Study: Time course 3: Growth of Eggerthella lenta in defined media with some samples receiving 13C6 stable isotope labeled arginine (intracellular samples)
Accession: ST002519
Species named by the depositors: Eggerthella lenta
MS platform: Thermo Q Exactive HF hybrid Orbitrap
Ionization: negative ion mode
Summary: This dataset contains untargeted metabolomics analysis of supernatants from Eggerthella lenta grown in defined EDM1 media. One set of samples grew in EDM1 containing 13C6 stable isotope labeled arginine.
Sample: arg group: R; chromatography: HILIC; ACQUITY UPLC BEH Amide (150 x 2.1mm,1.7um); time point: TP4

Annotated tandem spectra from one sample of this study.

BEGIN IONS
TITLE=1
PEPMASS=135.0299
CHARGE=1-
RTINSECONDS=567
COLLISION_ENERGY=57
72.993 12 C2HO3-
75.009 100 C2H3O3-
79.942 13
135.030 26 C4H7O5- precursor
END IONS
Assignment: Composition C4H7O5-; not identified further.

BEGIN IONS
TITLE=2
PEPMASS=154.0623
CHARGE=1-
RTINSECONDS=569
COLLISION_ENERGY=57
66.035 3
67.030 8 C3H3N2-
72.009 8 C2H2NO2-
80.038 5 C4H4N2-•
81.046 6 C4H5N2- (piece *Cc1cnc[nH]1)
93.046 51 C5H5N2-
108.057 7 C5H6N3-
109.041 3 C5H5N2O-
110.072 16 C5H8N3-
112.028 3
136.052 5 C6H6N3O-
137.036 37 C6H5N2O2-
154.062 100 C6H8N3O2- precursor
END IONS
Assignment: histidine, C6H9N3O2, [M-H]-, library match (level 2). SMILES NC(Cc1cnc[nH]1)C(=O)O

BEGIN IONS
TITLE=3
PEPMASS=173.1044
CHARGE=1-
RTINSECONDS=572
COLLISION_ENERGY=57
131.083 100 C5H11N2O2-
132.087 2
156.078 3
173.104 8 C6H13N4O2- precursor
END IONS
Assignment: [M-H]- of C6H14N4O2: Arginine, NC(N)=NCCCC(N)C(=O)O. Likely class: Carboxylic acids and derivatives.
Structure candidates for C6H14N4O2 [M-H]-, most likely first: Arginine, NC(N)=NCCCC(N)C(=O)O 92%; not listed 8%

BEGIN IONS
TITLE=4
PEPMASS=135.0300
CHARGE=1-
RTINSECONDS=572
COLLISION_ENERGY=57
75.009 100 C2H3O3-
80.920 22
94.057 21
135.030 40 C4H7O5- precursor
END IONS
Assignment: Composition C4H7O5-; not identified further.

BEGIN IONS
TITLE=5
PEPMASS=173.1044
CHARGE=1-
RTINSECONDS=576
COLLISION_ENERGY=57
99.926 3
131.083 100 C5H11N2O2-
156.078 4
173.105 9 C6H13N4O2- precursor
END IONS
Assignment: Ion C6H13N4O2-, likely [M-H]- of C6H14N4O2; structure open.
Structure candidates for C6H14N4O2 [M-H]-, most likely first: Arginine, NC(N)=NCCCC(N)C(=O)O 45%; 3-amino-5-(diaminomethylideneamino)pentanoic acid, N=C(N)NCCC(N)CC(=O)O 4%; 2-amino-4-[carbamimidoyl(methyl)amino]butanoic acid, CN(CCC(N)C(=O)O)C(=N)N 3%; not listed 48%

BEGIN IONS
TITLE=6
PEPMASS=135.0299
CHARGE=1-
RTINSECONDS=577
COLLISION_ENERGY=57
72.993 28 C2HO3-
75.009 100 C2H3O3-
135.030 44 C4H7O5- precursor
END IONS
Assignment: Composition C4H7O5-; not identified further.

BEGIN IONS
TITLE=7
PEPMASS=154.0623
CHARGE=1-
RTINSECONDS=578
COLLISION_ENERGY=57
67.030 10 C3H3N2-
72.009 6 C2H2NO2-
78.959 3
80.038 8 C4H4N2-•
81.046 11 C4H5N2- (piece *Cc1cnc[nH]1)
93.046 57 C5H5N2-
108.057 6 C5H6N3-
109.041 4 C5H5N2O-
110.072 17 C5H8N3-
136.051 5 C6H6N3O-
137.036 32 C6H5N2O2-
154.062 100 C6H8N3O2- precursor
END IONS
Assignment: [M-H]- of histidine (C6H9N3O2); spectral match. OC(=O)C(N)Cc1cnc[nH]1

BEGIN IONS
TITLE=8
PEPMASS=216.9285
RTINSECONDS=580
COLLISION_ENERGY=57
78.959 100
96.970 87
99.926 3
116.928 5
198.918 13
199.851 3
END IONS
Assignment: Not annotated.

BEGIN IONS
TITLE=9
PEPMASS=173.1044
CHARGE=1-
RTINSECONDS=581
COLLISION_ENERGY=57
98.138 4
99.926 8
115.920 4
116.928 5
131.083 100 C5H11N2O2-
156.079 3
173.104 9 C6H13N4O2- precursor
END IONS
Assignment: Ion C6H13N4O2-, likely [M-H]- of C6H14N4O2; structure open.
Structure candidates for C6H14N4O2 [M-H]-, most likely first: Arginine, NC(N)=NCCCC(N)C(=O)O 45%; 3-amino-5-(diaminomethylideneamino)pentanoic acid, N=C(N)NCCC(N)CC(=O)O 4%; 2-amino-4-[carbamimidoyl(methyl)amino]butanoic acid, CN(CCC(N)C(=O)O)C(=N)N 3%; not listed 48%

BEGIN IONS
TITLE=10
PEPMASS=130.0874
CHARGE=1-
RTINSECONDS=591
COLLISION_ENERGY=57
67.020 8 C4H3O-
85.066 8 C5H9O-
86.061 19 C4H8NO-
88.040 11 C3H6NO2-
106.084 8
112.041 13
130.087 100 C6H12NO2- precursor
END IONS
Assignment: Ion C6H12NO2-, likely [M-H]- of C6H13NO2; structure open.

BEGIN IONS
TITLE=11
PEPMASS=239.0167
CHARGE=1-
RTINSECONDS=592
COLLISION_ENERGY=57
64.952 25 HS2-
71.991 5 C2H2NS-
74.007 58 C2H4NS-
78.959 5
86.025 9 C3H4NO2-
117.997 4 C3H4NO2S-
120.012 100 C3H6NO2S-
151.984 16 C3H6NO2S2-
239.016 10 C6H11N2O4S2- precursor
END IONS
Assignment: Neutral formula C6H12N2O4S2 ([M-H]-); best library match Cystine, SMILES NC(CSSCC(N)C(=O)O)C(=O)O.

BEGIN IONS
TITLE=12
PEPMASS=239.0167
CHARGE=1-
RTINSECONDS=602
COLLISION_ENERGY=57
64.953 14 HS2-
69.017 4
74.007 48 C2H4NS-
78.959 13
86.025 9 C3H4NO2-
96.961 3
99.925 4
104.912 5
116.928 6
120.012 100 C3H6NO2S-
151.985 16 C3H6NO2S2-
194.904 7
215.954 4
221.241 5
239.017 11 C6H11N2O4S2- precursor
END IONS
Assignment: [M-H]-, C6H12N2O4S2, NC(CSSCC(N)C(=O)O)C(=O)O, Cystine [level 2] A positional isomer or stereoisomer could give the same spectrum.

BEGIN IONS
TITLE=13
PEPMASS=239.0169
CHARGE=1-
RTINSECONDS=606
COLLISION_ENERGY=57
51.061 8
64.952 24 HS2-
74.007 53 C2H4NS-
78.959 29
80.980 7 C4HS-
99.925 9
101.970 8
116.928 22
120.012 100 C3H6NO2S-
151.984 15 C3H6NO2S2-
194.906 16
239.016 13 C6H11N2O4S2- precursor
END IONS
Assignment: [M-H]- of C6H12N2O4S2: Cystine, NC(CSSCC(N)C(=O)O)C(=O)O.
Structure candidates for C6H12N2O4S2 [M-H]-, most likely first: Cystine, NC(CSSCC(N)C(=O)O)C(=O)O 91%; not listed 9%
